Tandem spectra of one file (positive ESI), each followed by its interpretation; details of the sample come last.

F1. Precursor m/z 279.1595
(149.024; 999) C8H5O3+
(121.027; 169) C7H5O2+
(150.026; 135)
(122.044; 83)
(146.970; 76)
(149.000; 74)
(164.963; 73)
(224.242; 70)
(137.092; 69)
(179.085; 69) C14H11+
(125.829; 67)
(132.041; 67)
(151.091; 67)
(151.030; 66)
Best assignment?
C16H23O4+; most likely C16H22O4 as [M+H]+. No structure assigned. Likely class: Benzene and substituted derivatives. (p = 0.90). Elutes at 6.2 min.
Chance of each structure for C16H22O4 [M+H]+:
  Octyl hydrogen phthalate, CCCCCCCCOC(=O)c1ccccc1C(=O)O 0.07
  Diisobutyl phthalate, CC(C)COC(=O)c1ccccc1C(=O)OCC(C)C 0.05
  Dibutyl phthalate, CCCCOC(=O)c1ccccc1C(=O)OCCCC 0.03
  none of these 0.85

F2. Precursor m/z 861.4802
(413.232; 999)
(173.097; 410) C12H13O+
(323.162; 374) C21H23O3+
(147.081; 291) C10H11O+
(225.128; 247) C16H17O+
(277.159; 216) C20H21O+
(171.079; 185) C12H11O+
(263.143; 182) C19H19O+
(295.168; 181) C20H23O2+
(305.154; 175) C21H21O2+
(414.235; 156)
(341.175; 149) C21H25O4+
(237.129; 142) C17H17O+
(265.156; 125) C19H21O+
Annotation?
Composition C50H69O12+; not identified further. (p = 0.97). Elutes at 4.9 min.

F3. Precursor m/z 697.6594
(360.323; 999)
(361.325; 308)
(311.294; 121) C20H39O2+
(299.055; 65)
(355.070; 42)
(694.496; 42)
(362.327; 33)
(373.073; 33)
(695.642; 33)
(225.045; 29)
(243.131; 29)
(239.184; 29)
(568.023; 29)
(415.032; 28)
Annotation?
Composition C44H86N2NaO2+; not identified further. Another ion of the same compound would help confirm this. (p = 0.93). Elutes at 8.2 min.

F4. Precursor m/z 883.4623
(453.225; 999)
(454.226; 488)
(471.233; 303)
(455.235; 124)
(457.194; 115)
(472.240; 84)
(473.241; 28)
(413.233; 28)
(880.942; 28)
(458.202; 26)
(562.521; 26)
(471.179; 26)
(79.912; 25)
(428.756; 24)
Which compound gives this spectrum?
Composition C50H68NaO12+; not identified further. Another ion of the same compound would help confirm this. (p = 0.95). Elutes at 4.9 min.

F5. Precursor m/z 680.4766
(495.260; 999) C30H40O4P+
(551.324; 815) C34H48O4P+
(439.202; 731) C26H32O4P+
(607.395; 514) C38H56O4P+ (loss of C4H11N)
(383.138; 423) C22H24O4P+
(496.272; 421)
(552.330; 284)
(497.272; 236)
(440.204; 225)
(327.074; 187) C18H16O4P+
(608.397; 187)
(384.146; 172)
(664.449; 135) C41H63NO4P+ (loss of CH4)
(307.109; 122)
Best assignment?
Composition C42H67NO4P+; not identified further. Likely class: Organic phosphoric acids and derivatives. (p = 0.94). Elutes at 9.0 min.

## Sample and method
MS platform: maXis
Preparation in this study: Stock compounds (10 mM DMSO) pooled per row into methanol, diluted to 10 µM; Kinetex C18 column, 7 min water-acetonitrile gradient with 0.1% formic acid; Bruker maXis qTOF, positive ESI, data-dependent MS/MS.
Run type: standard
Extract: methanol
Dose: 10 µM
Title: NIH Pharmacologically Active Library
MassIVE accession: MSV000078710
